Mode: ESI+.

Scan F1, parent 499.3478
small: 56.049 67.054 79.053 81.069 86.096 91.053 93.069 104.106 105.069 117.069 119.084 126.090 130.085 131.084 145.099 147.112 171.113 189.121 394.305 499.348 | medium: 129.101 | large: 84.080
No confident match or formula. Retention time: 7.7 min.

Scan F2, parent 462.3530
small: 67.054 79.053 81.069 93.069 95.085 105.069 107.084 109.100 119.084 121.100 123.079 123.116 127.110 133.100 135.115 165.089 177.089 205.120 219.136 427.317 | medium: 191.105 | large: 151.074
Ion C28H48NO4+, likely [M+NH4]+ of C28H44O4; structure open. Likely class: Prenol lipids. Retention time: 7.7 min.
Peak formulas, by exact mass: 67.054: C5H7+; 81.069: C6H9+; 93.069: C7H9+; 95.085: C7H11+; 105.069: C8H9+; 107.084: C8H11+; 109.100: C8H13+; 121.100: C9H13+; 123.079: C8H11O+; 123.116: C9H15+; 133.100: C10H13+; 135.115: C10H15+; 151.074: C9H11O2+; 165.089: C10H13O2+; 177.089: C11H13O2+; 191.105: C12H15O2+; 205.120: C13H17O2+; 219.136: C14H19O2+; 427.317: C28H43O3+

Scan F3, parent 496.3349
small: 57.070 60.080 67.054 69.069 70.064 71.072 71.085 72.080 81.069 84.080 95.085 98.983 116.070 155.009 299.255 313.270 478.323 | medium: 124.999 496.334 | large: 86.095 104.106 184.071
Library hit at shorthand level: LPC 16:0 | C24H51NO7P | [M]+. Retention time: 7.8 min.
Peak formulas, by exact mass: 57.070: C4H9+; 60.080: C3H10N+; 67.054: C5H7+; 71.085: C5H11+; 81.069: C6H9+; 86.095: C5H12N+; 95.085: C7H11+; 98.983: H4O4P+; 104.106: C5H14NO+; 124.999: C2H6O4P+; 184.071: C5H15NO4P+; 313.270: C19H37O3+

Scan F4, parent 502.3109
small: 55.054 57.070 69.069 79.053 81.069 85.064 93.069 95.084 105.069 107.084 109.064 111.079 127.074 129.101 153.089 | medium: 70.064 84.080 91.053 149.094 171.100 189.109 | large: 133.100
The ion is C29H44NO6+. Retention time: 8.0 min.
Peak formulas, by exact mass: 55.054: C4H7+; 57.070: C4H9+; 69.069: C5H9+; 79.053: C6H7+; 81.069: C6H9+; 85.064: C5H9O+; 91.053: C7H7+; 93.069: C7H9+; 95.084: C7H11+; 105.069: C8H9+; 107.084: C8H11+; 109.064: C7H9O+; 111.079: C7H11O+; 127.074: C7H11O2+; 133.100: C10H13+; 149.094: C10H13O+; 153.089: C9H13O2+; 171.100: C9H15O3+

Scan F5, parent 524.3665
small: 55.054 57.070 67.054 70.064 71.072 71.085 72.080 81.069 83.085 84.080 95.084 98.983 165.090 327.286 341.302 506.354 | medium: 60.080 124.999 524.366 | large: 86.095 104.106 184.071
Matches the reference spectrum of LPC 18:0: C26H55NO7P, ion [M]+. Belongs to lysophosphatidylcholine. Retention time: 8.0 min.
Peak formulas, by exact mass: 60.080: C3H10N+; 86.095: C5H12N+; 104.106: C5H14NO+; 124.999: C2H6O4P+; 184.071: C5H15NO4P+; 524.366: C26H55NO7P+ (precursor)

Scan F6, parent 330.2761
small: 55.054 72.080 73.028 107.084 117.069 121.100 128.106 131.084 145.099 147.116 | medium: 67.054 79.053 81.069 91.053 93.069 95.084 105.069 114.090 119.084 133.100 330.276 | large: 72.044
The ion is C22H36NO+. Retention time: 8.3 min.
Peak formulas, by exact mass: 55.054: C4H7+; 67.054: C5H7+; 72.044: C3H6NO+; 72.080: C4H10N+; 79.053: C6H7+; 81.069: C6H9+; 91.053: C7H7+; 93.069: C7H9+; 95.084: C7H11+; 105.069: C8H9+; 107.084: C8H11+; 114.090: C6H12NO+; 117.069: C9H9+; 119.084: C9H11+; 121.100: C9H13+; 128.106: C7H14NO+; 131.084: C10H11+; 133.100: C10H13+; 147.116: C11H15+; 330.276: C22H36NO+ (precursor)

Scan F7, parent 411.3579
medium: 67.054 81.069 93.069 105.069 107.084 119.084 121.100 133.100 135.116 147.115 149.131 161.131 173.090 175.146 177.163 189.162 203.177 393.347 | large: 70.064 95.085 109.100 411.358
Best formula C24H46N2O3 as [M+H]+; not identified further. Retention time: 8.3 min.
Peak formulas, by exact mass: 67.054: C5H7+; 70.064: C4H8N+; 81.069: C6H9+; 93.069: C7H9+; 95.085: C7H11+; 105.069: C8H9+; 107.084: C8H11+; 109.100: C8H13+; 119.084: C9H11+; 121.100: C9H13+; 133.100: C10H13+; 135.116: C10H15+; 147.115: C11H15+; 149.131: C11H17+; 161.131: C12H17+; 173.090: C7H13N2O3+; 177.163: C13H21+; 189.162: C14H21+; 393.347: C24H45N2O2+; 411.358: C24H47N2O3+ (precursor)

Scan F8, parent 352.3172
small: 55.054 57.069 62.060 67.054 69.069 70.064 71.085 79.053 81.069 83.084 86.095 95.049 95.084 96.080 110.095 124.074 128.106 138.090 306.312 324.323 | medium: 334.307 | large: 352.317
The ion is C22H42NO2+. Retention time: 8.5 min.
Peak formulas, by exact mass: 55.054: C4H7+; 57.069: C4H9+; 62.060: C2H8NO+; 67.054: C5H7+; 69.069: C5H9+; 70.064: C4H8N+; 71.085: C5H11+; 79.053: C6H7+; 81.069: C6H9+; 83.084: C6H11+; 86.095: C5H12N+; 95.049: C6H7O+; 95.084: C7H11+; 96.080: C6H10N+; 110.095: C7H12N+; 124.074: C7H10NO+; 128.106: C7H14NO+; 138.090: C8H12NO+; 306.312: C21H40N+; 324.323: C21H42NO+; 334.307: C22H40NO+

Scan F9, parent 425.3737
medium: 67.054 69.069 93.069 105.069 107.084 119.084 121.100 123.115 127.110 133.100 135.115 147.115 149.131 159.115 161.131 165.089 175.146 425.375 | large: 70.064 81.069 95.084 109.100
Formula only (level 4): ion C30H49O+; adduct uncertain. Retention time: 8.5 min.
Peak formulas, by exact mass: 67.054: C5H7+; 69.069: C5H9+; 81.069: C6H9+; 93.069: C7H9+; 95.084: C7H11+; 105.069: C8H9+; 107.084: C8H11+; 109.100: C8H13+; 119.084: C9H11+; 121.100: C9H13+; 123.115: C9H15+; 127.110: C8H15O+; 133.100: C10H13+; 135.115: C10H15+; 147.115: C11H15+; 149.131: C11H17+; 161.131: C12H17+; 175.146: C13H19+; 425.375: C30H49O+ (precursor)

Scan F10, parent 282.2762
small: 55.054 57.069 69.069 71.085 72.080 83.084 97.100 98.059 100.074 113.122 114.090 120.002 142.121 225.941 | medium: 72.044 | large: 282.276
Ion C18H36NO+, likely [M+H]+ of C18H35NO; structure open. Retention time: 8.6 min.
Peak formulas, by exact mass: 55.054: C4H7+; 57.069: C4H9+; 69.069: C5H9+; 71.085: C5H11+; 72.044: C3H6NO+; 72.080: C4H10N+; 83.084: C6H11+; 97.100: C7H13+; 98.059: C5H8NO+; 100.074: C5H10NO+; 114.090: C6H12NO+; 142.121: C8H16NO+; 282.276: C18H36NO+ (precursor)

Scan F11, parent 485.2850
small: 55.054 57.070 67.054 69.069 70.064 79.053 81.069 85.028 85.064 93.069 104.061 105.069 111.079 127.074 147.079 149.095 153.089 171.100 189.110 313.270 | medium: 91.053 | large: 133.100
Best ion formula, uncertain: C29H41O6+. Another ion of the same compound would help confirm this. Retention time: 8.6 min.
Peak formulas, by exact mass: 91.053: C7H7+; 105.069: C8H9+; 133.100: C10H13+; 149.095: C10H13O+

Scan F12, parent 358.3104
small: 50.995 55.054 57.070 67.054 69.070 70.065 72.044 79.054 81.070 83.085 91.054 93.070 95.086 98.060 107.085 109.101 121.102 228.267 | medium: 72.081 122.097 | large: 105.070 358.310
Ion C24H40NO+, likely [M+H]+ of C24H39NO; structure open. Retention time: 8.7 min.
Peak formulas, by exact mass: 55.054: C4H7+; 57.070: C4H9+; 67.054: C5H7+; 69.070: C5H9+; 72.044: C3H6NO+; 72.081: C4H10N+; 79.054: C6H7+; 81.070: C6H9+; 83.085: C6H11+; 91.054: C7H7+; 93.070: C7H9+; 95.086: C7H11+; 98.060: C5H8NO+; 105.070: C8H9+; 107.085: C8H11+; 109.101: C8H13+; 121.102: C9H13+; 122.097: C8H12N+; 228.267: C15H34N+; 358.310: C24H40NO+ (precursor)

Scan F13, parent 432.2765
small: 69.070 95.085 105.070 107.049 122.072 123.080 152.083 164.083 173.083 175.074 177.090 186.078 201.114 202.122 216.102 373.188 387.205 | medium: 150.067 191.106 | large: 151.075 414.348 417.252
Not annotated. Retention time: 9.0 min.

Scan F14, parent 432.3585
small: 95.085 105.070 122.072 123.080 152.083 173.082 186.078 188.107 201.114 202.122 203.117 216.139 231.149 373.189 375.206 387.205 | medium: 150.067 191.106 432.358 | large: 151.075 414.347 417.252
Not annotated. Retention time: 9.0 min.

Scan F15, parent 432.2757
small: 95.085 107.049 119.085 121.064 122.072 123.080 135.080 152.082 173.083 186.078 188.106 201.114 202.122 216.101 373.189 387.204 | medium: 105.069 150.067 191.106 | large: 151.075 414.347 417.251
Not annotated. Retention time: 9.0 min.

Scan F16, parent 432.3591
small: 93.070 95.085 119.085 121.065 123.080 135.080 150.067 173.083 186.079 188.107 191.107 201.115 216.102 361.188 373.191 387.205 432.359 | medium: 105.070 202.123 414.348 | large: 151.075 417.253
No annotation. Retention time: 9.1 min.

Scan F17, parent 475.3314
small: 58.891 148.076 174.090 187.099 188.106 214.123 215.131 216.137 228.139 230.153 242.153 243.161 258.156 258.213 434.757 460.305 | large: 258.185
No confident match or formula. Retention time: 9.2 min.

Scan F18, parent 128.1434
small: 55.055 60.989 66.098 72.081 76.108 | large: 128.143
Ion C8H18N+, likely [M+H]+ of C8H17N; structure open. Retention time: 10.0 min.
Peak formulas, by exact mass: 55.055: C4H7+; 72.081: C4H10N+; 128.143: C8H18N+ (precursor)

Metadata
Species: Mus musculus
Instrument: Q Exactive
Method: Q Exactive
Material: feces
Strain: C57BL/6J
Title: Hyperglycemic Gut Antibiotic Resilience
Keywords: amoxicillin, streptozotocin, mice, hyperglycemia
